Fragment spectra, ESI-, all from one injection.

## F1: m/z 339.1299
339.1298 81 C13H23O10- precursor
207.0876 100 C8H15O6-
161.0458 17 C6H9O5-
159.0297 13 C6H7O5-
113.0245 23 C5H5O3-
101.0244 64 C4H5O3-
99.0088 10 C4H3O3-
89.0244 12 C3H5O3-
85.0296 25 C4H5O2-
83.0140 21 C4H3O2-
73.0295 30 C3H5O2-
71.0139 46 C3H3O2-
59.0140 55 C2H3O2-
55.0190 10 C3H3O-
ID: The ion is C13H23O10-. Likely class: Organooxygen compounds. Estimated probability 1.00. Energy setting: 27.5.

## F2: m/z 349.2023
349.2024 100 C20H29O5- precursor
331.1916 3 C20H27O4- loss of H2O
305.2126 16 C19H29O3- loss of CO2
287.2021 62 C19H27O2- loss of CH2O3
271.1707 32 C18H23O2- loss of C2H6O3
253.1604 4
227.1451 2
177.0925 3 C11H13O2-
165.0921 2
135.0818 4 C9H11O-
61.9884 46
59.0138 2
ID: The ion is C20H29O5-. Estimated probability 1.00. Energy setting: 27.5.

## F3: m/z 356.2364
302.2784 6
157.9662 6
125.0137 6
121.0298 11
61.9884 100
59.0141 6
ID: Unassigned. Energy setting: 27.5.

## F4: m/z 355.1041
193.0506 94 C10H9O4-
178.0272 50 C9H6O4-•
149.0608 24 C9H9O2-
139.0400 5 C7H7O3-
137.0244 13 C7H5O3-
134.0374 100 C8H6O2-•
133.0296 3
121.0293 2
ID: Feruloyl Hexoside, COc1cc(C=CC(=O)OC2OC(CO)C(O)C(O)C2O)ccc1O or a close isomer (C16H20O9, [M-H]-). Estimated probability 0.94. Energy setting: 27.5.
Structure candidates for C16H20O9 [M-H]-, most likely first: Feruloyl Hexoside, COc1cc(C=CC(=O)OC2OC(CO)C(O)C(O)C2O)ccc1O, p=41%; none of these, p=59%

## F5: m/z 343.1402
283.1195 2
161.0457 3
101.0245 3
71.0140 4
59.0139 100 C2H3O2-
ID: Ion C16H23O8-, likely [M-H]- of C16H24O8; structure open. Estimated probability 0.90. Energy setting: 27.5.

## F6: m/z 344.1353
179.0562 6 C6H11O6-
164.0717 100 C9H10NO2-
147.0452 56 C9H7O2-
119.0349 3
113.0243 3
101.0246 6 C4H5O3-
96.9695 21
96.9599 24
89.0244 16 C3H5O3-
78.9591 12
72.0091 17 C2H2NO2-
71.0138 18 C3H3O2-
59.0139 19 C2H3O2-
ID: The ion is C15H22NO8-. Estimated probability 0.97. Energy setting: 27.5.
Structure candidates for C15H23NO8 [M-H]-, most likely first: NC(Cc1ccccc1)C(=O)OC(O)C(O)C(O)C(O)C(O)CO, p=34%; O=C(O)C(Cc1ccccc1)NC(O)C(O)C(O)C(O)C(O)CO, p=8%; none of these, p=58%

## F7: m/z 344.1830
344.1826 87 C15H26N3O6- precursor
300.1929 19 C14H26N3O4- loss of CO2
229.1555 36 C11H21N2O3-
228.1718 100 C11H22N3O2-
211.1452 10 C11H19N2O2-
132.0301 11 C4H6NO4-
129.1035 9 C6H13N2O-
115.0875 20 C5H11N2O-
115.0036 46 C4H3O4-
96.9696 10
96.9600 30
88.0404 50 C3H6NO2-
71.0138 34 C3H3O2-
59.0138 12 C2H3O2-
ID: The ion is C15H26N3O6-. Estimated probability 1.00. Energy setting: 27.5.

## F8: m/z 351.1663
351.1661 42 C15H27O9- precursor
171.1024 2
119.0347 9 C4H7O4-
113.0242 6 C5H5O3-
101.0244 8 C4H5O3-
89.0243 16 C3H5O3-
71.0137 13 C3H3O2-
59.0138 100 C2H3O2-
ID: The ion is C15H27O9-. Estimated probability 1.00. Energy setting: 27.5.

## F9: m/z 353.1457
353.1458 96 C14H25O10- precursor
222.1073 7
221.1032 100 C9H17O6-
161.0453 18 C6H9O5-
113.0245 25 C5H5O3-
101.0243 75 C4H5O3-
99.0087 15 C4H3O3-
89.0244 16 C3H5O3-
85.0295 40 C4H5O2-
83.0138 17 C4H3O2-
73.0294 42 C3H5O2-
71.0138 66 C3H3O2-
59.0139 61 C2H3O2-
55.0187 8 C3H3O-
ID: Ion C14H25O10-, likely [M-H]- of C14H26O10; structure open. Likely class: Organooxygen compounds. Estimated probability 0.99. Energy setting: 27.5.
Structure candidates for C14H26O10 [M-H]-, most likely first: CCCOC1OC(CO)C(O)C(O)C1OC1OCC(O)C(O)C1O, p=47%; CC(C)OC1OC(COC2OCC(O)(CO)C2O)C(O)C(O)C1O, p=15%; none of these, p=38%

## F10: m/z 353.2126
353.2127 73 C23H29O3- precursor
177.0921 69 C11H13O2-
163.1129 100 C11H15O-
ID: Ion C23H29O3-, likely [M-H]- of C23H30O3; structure open. Likely class: Benzene and substituted derivatives. Estimated probability 1.00. Energy setting: 27.5.
Structure candidates for C23H30O3 [M-H]-, most likely first: Cc1cc(Cc2cc(C)cc(C(C)(C)C=O)c2O)c(O)c(C(C)(C)C)c1 (in silico), p=10%; Cc1cc(C(C)(C)C)cc(Cc2cc(C(C)(C)C)cc(C=O)c2O)c1O, p=9%; Cc1cc(Cc2cc(C=O)cc(C(C)(C)C)c2O)c(O)c(C(C)(C)C)c1 (in silico), p=4%; bis(3-tert-butyl-2-hydroxy-5-methylphenyl)methanone, Cc1cc(C(=O)c2cc(C)cc(C(C)(C)C)c2O)c(O)c(C(C)(C)C)c1, p=3%; none of these, p=74%

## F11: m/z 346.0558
346.0559 12 C10H13N5O7P- precursor
211.0014 100
134.0472 52 C5H4N5- deprotonated adenine
120.9697 9 C2H2O4P-
107.0364 4 C4H3N4-
96.9695 18 H2O4P- dihydrogen phosphate
78.9590 71 O3P- metaphosphate
ID: 3'-AMP, C10H14N5O7P, [M-H]-, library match (level 2). SMILES Nc1ncnc2c1ncn2C1OC(CO)C(OP(=O)(O)O)C1O Regioisomers cannot be ruled out by MS2. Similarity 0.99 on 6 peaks. Energy setting: 27.5.

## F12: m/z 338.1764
338.1766 81 C21H24NO3- precursor
311.1656 100 C20H23O3- loss of HCN
296.1418 29 C19H20O3-•
295.1345 7 C19H19O3- loss of C2H5N
283.1705 10 C19H23O2- loss of C2HNO
281.1190 14
59.0138 5 C2H3O2-
ID: Ion formula probably C21H24NO3-. Estimated probability 0.79. Energy setting: 27.5.
Structure candidates for C21H25NO3 [M-H]-, most likely first: Trichodin A, CC1CC(C)C2c3c(c(-c4ccc(O)cc4)c[nH]c3=O)OC(C)C2C1, p=18%; CC1CN2CC3CCC4=C5C(=CC6=C5C3(C)C2C1C(O)C6=O)CCO4, p=5%; none of these, p=77%

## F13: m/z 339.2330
339.2339 100 C23H31O2- precursor
283.1698 6 C19H23O2- loss of C4H8
282.1623 7
279.2292 2
208.1107 5
183.0122 17
177.1290 5 C12H17O-
175.1127 2
164.1170 2
163.1129 77 C11H15O-
116.9286 5
59.0139 3 C2H3O2-
ID: Ion C23H31O2-, likely [M-H]- of C23H32O2; structure open. Likely class: Benzene and substituted derivatives. Estimated probability 0.98. Energy setting: 27.5.
Structure candidates for C23H32O2 [M-H]-, most likely first: 2,2`-Methylenebis(6-tert-butyl-p-cresol), Cc1cc(Cc2cc(C)cc(C(C)(C)C)c2O)c(O)c(C(C)(C)C)c1, p=22%; Cc1cc(O)c(C(C)(C)C)cc1Cc1cc(C(C)(C)C)c(O)cc1C, p=10%; Cc1ccc(Cc2ccc(C)c(O)c2C(C)(C)C)c(C(C)(C)C)c1O, p=9%; Cc1cc(Cc2cc(C)c(O)c(C(C)(C)C)c2)cc(C(C)(C)C)c1O, p=4%; 2-[(2-hydroxy-5-pentylphenyl)methyl]-4-pentylphenol, CCCCCc1ccc(O)c(Cc2cc(CCCCC)ccc2O)c1, p=4%; none of these, p=51%

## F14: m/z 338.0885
338.0887 42 C15H16NO8- precursor
176.0353 100 C9H6NO3-
175.0275 73 C9H5NO3-•
148.0404 5 C8H6NO2-
147.0327 3
146.0249 6
120.0455 3
92.0506 4
ID: Ion C15H16NO8-, likely [M-H]- of C15H17NO8; structure open. Estimated probability 0.99. Energy setting: 27.5.
Structure candidates for C15H17NO8 [M-H]-, most likely first: O=c1[nH]c2ccccc2c(O)c1OC1OC(CO)C(O)C(O)C1O (in silico), p=9%; O=c1[nH]c2ccccc2c(OC2OC(CO)C(O)C(O)C2O)c1O, p=8%; none of these, p=83%

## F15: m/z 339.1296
339.1299 85 C13H23O10- precursor
207.0875 100 C8H15O6-
161.0456 11 C6H9O5-
159.0295 8 C6H7O5-
113.0244 24 C5H5O3-
101.0244 63 C4H5O3-
99.0087 12 C4H3O3-
89.0244 12 C3H5O3-
85.0295 32 C4H5O2-
83.0139 19 C4H3O2-
73.0295 35 C3H5O2-
71.0138 51 C3H3O2-
59.0138 56 C2H3O2-
55.0189 9 C3H3O-
ID: The ion is C13H23O10-. Likely class: Organooxygen compounds. Estimated probability 1.00. Energy setting: 27.5.

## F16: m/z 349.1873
349.1874 94 C16H29O8- precursor
187.1340 6 C10H19O3-
169.1234 11 C10H17O2-
119.0351 13 C4H7O4-
113.0246 15 C5H5O3-
101.0244 23 C4H5O3-
95.0136 3
89.0245 39 C3H5O3-
85.0293 9 C4H5O2-
83.0137 5 C4H3O2-
71.0138 40 C3H3O2-
61.9882 3
59.0139 100 C2H3O2-
58.0060 3
ID: Ion C16H29O8-, likely [M-H]- of C16H30O8; structure open. Estimated probability 0.93. Energy setting: 27.5.

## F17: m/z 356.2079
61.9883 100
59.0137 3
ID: The ion is C18H30NO6-. Estimated probability 0.90. Energy setting: 27.5.

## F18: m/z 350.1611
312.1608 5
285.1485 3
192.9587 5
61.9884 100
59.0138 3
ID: The ion is C18H24NO6-. Estimated probability 0.92. Energy setting: 27.5.

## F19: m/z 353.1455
353.1456 100 C14H25O10- precursor
221.1032 92 C9H17O6-
161.0456 19 C6H9O5-
113.0245 23 C5H5O3-
101.0244 62 C4H5O3-
99.0086 8 C4H3O3-
89.0242 10 C3H5O3-
85.0295 25 C4H5O2-
83.0140 13 C4H3O2-
73.0294 34 C3H5O2-
71.0138 52 C3H3O2-
59.0139 42 C2H3O2-
57.0345 7 C3H5O-
55.0187 8 C3H3O-
ID: Ion C14H25O10-, likely [M-H]- of C14H26O10; structure open. Likely class: Organooxygen compounds. Estimated probability 0.99. Energy setting: 27.5.
Structure candidates for C14H26O10 [M-H]-, most likely first: CCCOC1OC(CO)C(O)C(O)C1OC1OCC(O)C(O)C1O, p=47%; CC(C)OC1OC(COC2OCC(O)(CO)C2O)C(O)C(O)C1O, p=15%; none of these, p=38%

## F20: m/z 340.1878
340.1882 25 C16H26N3O5- precursor
296.1976 3
254.1878 10 C13H24N3O2- loss of C3H2O3
225.1250 7 C11H17N2O3-
183.1139 10 C9H15N2O2-
166.0873 19 C9H12NO2-
155.1191 6 C8H15N2O-
153.1037 5 C8H13N2O-
122.0976 4
114.0560 100 C5H8NO2-
97.0406 4 C4H5N2O-
89.0244 4
59.0139 5 C2H3O2-
58.0298 15 C2H4NO-
ID: Ion C16H26N3O5-, likely [M-H]- of C16H27N3O5; structure open. Estimated probability 0.99. Energy setting: 27.5.
Structure candidates for C16H27N3O5 [M-H]-, most likely first: CC(=O)NC(C)C(=O)NC(CC(C)C)C(=O)N1CCCC1C(=O)O (in silico), p=11%; none of these, p=89%

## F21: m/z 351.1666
351.1665 34 C15H27O9- precursor
247.1086 9
179.0561 8 C6H11O6-
171.1028 71 C9H15O3-
119.0349 16 C4H7O4-
113.0244 17 C5H5O3-
101.0244 23 C4H5O3-
89.0244 49 C3H5O3-
85.0295 11 C4H5O2-
72.9930 4 C2HO3-
71.0138 45 C3H3O2-
61.9884 57
59.0139 100 C2H3O2-
57.0345 4
ID: The ion is C15H27O9-. Estimated probability 1.00. Energy setting: 27.5.

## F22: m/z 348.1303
161.0458 2
87.0087 100 C3H3O3-
ID: The ion is C14H22NO9-. Estimated probability 0.95. Energy setting: 27.5.

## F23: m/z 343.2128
343.2128 100 C18H31O6- precursor
325.2031 3
237.1494 11 C14H21O3-
229.1441 4 C12H21O4-
211.1341 10 C12H19O3-
209.1192 9
201.0256 3
199.1348 3
171.1031 16 C9H15O3-
97.0660 3 C6H9O-
95.0505 7 C6H7O-
87.0451 3 C4H7O2-
83.0502 3 C5H7O-
59.0138 17 C2H3O2-
ID: The ion is C18H31O6-. Estimated probability 1.00. Energy setting: 27.5.

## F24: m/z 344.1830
344.1830 22 C15H26N3O6- precursor
326.1724 47 C15H24N3O5- loss of H2O
309.1460 100 C15H21N2O5- loss of H2O + NH3
229.1555 14 C11H21N2O3-
221.1658 12 C13H21N2O-
185.1661 13 C10H21N2O-
166.0871 12 C9H12NO2-
152.0718 30 C8H10NO2-
138.0925 18 C8H12NO-
130.0873 67 C6H12NO2-
124.0768 15 C7H10NO-
116.0717 29 C5H10NO2-
98.0247 28 C4H4NO2-
96.0090 14 C4H2NO2-
ID: Ion C15H26N3O6-, likely [M-H]- of C15H27N3O6; structure open. Likely class: Polypeptides. Estimated probability 0.98. Energy setting: 27.5.
Structure candidates for C15H27N3O6 [M-H]-, most likely first: Asp-Leu-Val, CC(C)CC(NC(=O)C(N)CC(=O)O)C(=O)NC(C(=O)O)C(C)C, p=8%; Asp-Val-Ile, CCC(C)C(NC(=O)C(NC(=O)C(N)CC(=O)O)C(C)C)C(=O)O, p=7%; Asp-Val-Leu, CC(C)CC(NC(=O)C(NC(=O)C(N)CC(=O)O)C(C)C)C(=O)O, p=6%; Asp-Ile-Val, CCC(C)C(NC(=O)C(N)CC(=O)O)C(=O)NC(C(=O)O)C(C)C, p=4%; none of these, p=75%

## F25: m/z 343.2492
343.2495 100 C19H35O5- precursor
299.1656 6
283.2640 6
243.1604 3 C13H23O4-
225.1504 14
211.1345 4 C12H19O3-
201.0260 4
193.1236 13
171.1028 36 C9H15O3-
121.1017 3 C9H13-
99.0814 7 C6H11O-
92.1179 2
61.9883 2
59.0140 15 C2H3O2-
ID: Ion C19H35O5-, likely [M-H]- of C19H36O5; structure open. Likely class: Fatty Acyls. Estimated probability 0.95. Energy setting: 27.5.
Structure candidates for C19H36O5 [M-H]-, most likely first: 9,13-dihydroxy-12-methoxyoctadec-10-enoic acid, CCCCCC(O)C(C=CC(O)CCCCCCCC(=O)O)OC, p=30%; 9,13-dihydroxy-10-methoxyoctadec-11-enoic acid, CCCCCC(O)C=CC(OC)C(O)CCCCCCCC(=O)O, p=5%; 12,13-dihydroxy-11-methoxy-9-octadecenoic acid, CCCCCC(O)C(O)C(C=CCCCCCCCC(=O)O)OC, p=4%; none of these, p=61%

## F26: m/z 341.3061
341.3063 100 C21H41O3- precursor
295.3004 69 C20H39O- loss of CH2O2
295.2674 2
293.2855 4 C20H37O- loss of CH4O2
291.2679 2
281.2487 7 C18H33O2- loss of C3H8O
173.1369 2
92.1177 2
89.9290 2
89.0242 8 C3H5O3-
71.0139 2
66.9519 1
59.0137 4 C2H3O2-
55.0189 2
ID: The ion is C21H41O3-. Likely class: Fatty Acyls. Estimated probability 1.00. Energy setting: 27.5.

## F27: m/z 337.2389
337.2390 100 C20H33O4- precursor
305.2120 7 C19H29O3- loss of CH4O
255.2316 1 C16H31O2- loss of C4H2O2
219.1385 1 C14H19O2-
186.8848 1
96.9596 1
84.0092 1
61.9883 1
59.0138 8 C2H3O2-
ID: The ion is C20H33O4-. Estimated probability 1.00. Energy setting: 27.5.

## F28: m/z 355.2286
338.2206 4
337.2177 100 C23H29O2- loss of H2O
307.1699 3
280.1472 6
265.1233 3
163.1125 3
147.0814 3
116.9283 3
ID: Ion C23H31O3-, likely [M-H]- of C23H32O3; structure open. Likely class: Benzene and substituted derivatives. Estimated probability 0.99. Energy setting: 27.5.
Structure candidates for C23H32O3 [M-H]-, most likely first: Cc1cc(O)c(C(C)(C)C)cc1C(O)c1cc(C(C)(C)C)c(O)cc1C (in silico), p=15%; Cc1cc(C(O)c2cc(C)c(O)c(C(C)(C)C)c2)cc(C(C)(C)C)c1O (in silico), p=3%; none of these, p=82%

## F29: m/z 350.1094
89.0244 100 C3H5O3-
88.9880 90 C2HO4-
87.0087 3
60.9931 16 CHO3-
59.0139 4
ID: Ion formula probably C13H20NO10-. Estimated probability 0.51. Energy setting: 27.5.
Structure candidates for C13H21NO10 [M-H]-, most likely first: CC(=O)NC1C(O)C(C(C)=O)C(O)(C(=O)O)OC1C(O)C(O)CO, p=14%; none of these, p=86%

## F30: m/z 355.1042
319.1399 21
194.0540 3
193.0506 100 C10H9O4-
178.0271 48 C9H6O4-•
157.0871 3
149.0607 25 C9H9O2-
139.0398 5 C7H7O3-
137.0243 14 C7H5O3-
134.0373 100 C8H6O2-•
101.0242 3
89.0243 4 C3H5O3-
85.0296 4 C4H5O2-
71.0138 6 C3H3O2-
59.0139 10 C2H3O2-
ID: Feruloyl Hexoside, COc1cc(C=CC(=O)OC2OC(CO)C(O)C(O)C2O)ccc1O or a close isomer (C16H20O9, [M-H]-). Estimated probability 0.93. Energy setting: 27.5.
Structure candidates for C16H20O9 [M-H]-, most likely first: Feruloyl Hexoside, COc1cc(C=CC(=O)OC2OC(CO)C(O)C(O)C2O)ccc1O, p=41%; none of these, p=59%

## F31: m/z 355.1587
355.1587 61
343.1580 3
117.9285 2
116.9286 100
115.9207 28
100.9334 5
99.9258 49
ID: Unknown. Energy setting: 27.5.

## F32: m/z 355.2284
355.2287 57 C23H31O3- precursor
340.2047 100 C22H28O3-•
337.2179 73 C23H29O2- loss of H2O
298.1577 35 C19H22O3-•
191.1079 11 C12H15O2-
179.1078 70 C11H15O2-
178.1000 19 C11H14O2-•
177.0921 94 C11H13O2-
164.0844 22 C10H12O2-•
163.1129 71 C11H15O-
161.0972 16 C11H13O-
149.0974 11 C10H13O-
135.0452 25 C8H7O2-
122.0376 10
ID: Ion C23H31O3-, likely [M-H]- of C23H32O3; structure open. Estimated probability 0.99. Energy setting: 27.5.

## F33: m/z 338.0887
302.0663 10 C15H12NO6- loss of 2 H2O
258.0773 100 C14H12NO4- loss of CH4O4
232.0979 16 C13H14NO3-
214.0879 65 C13H12NO2-
196.0771 65 C13H10NO-
190.0876 40 C11H12NO2-
123.0326 90 C6H5NO2-•
118.0664 11 C8H8N-
117.0344 19 C8H5O-
111.0089 24 C5H3O3-
110.0248 63 C5H4NO2-
109.0170 12 C5H3NO2-•
96.0456 27 C5H6NO-
86.0250 25 C3H4NO2-
ID: Ion C15H16NO8-, likely [M-H]- of C15H17NO8; structure open. Likely class: Carboxylic acids and derivatives. Estimated probability 0.94. Energy setting: 27.5.
Structure candidates for C15H17NO8 [M-H]-, most likely first: O=C(O)CC(O)(CC(=O)NC(Cc1ccccc1)C(=O)O)C(=O)O, p=30%; O=C(O)CC(O)(CC(=O)O)C(=O)NC(Cc1ccccc1)C(=O)O, p=30%; none of these, p=40%

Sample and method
Species named by the depositors: Manihot esculenta
Instrument: Q Exactive
Dataset: Reference metabolome of Manihot esculenta, several tissues, redundant spectra removed
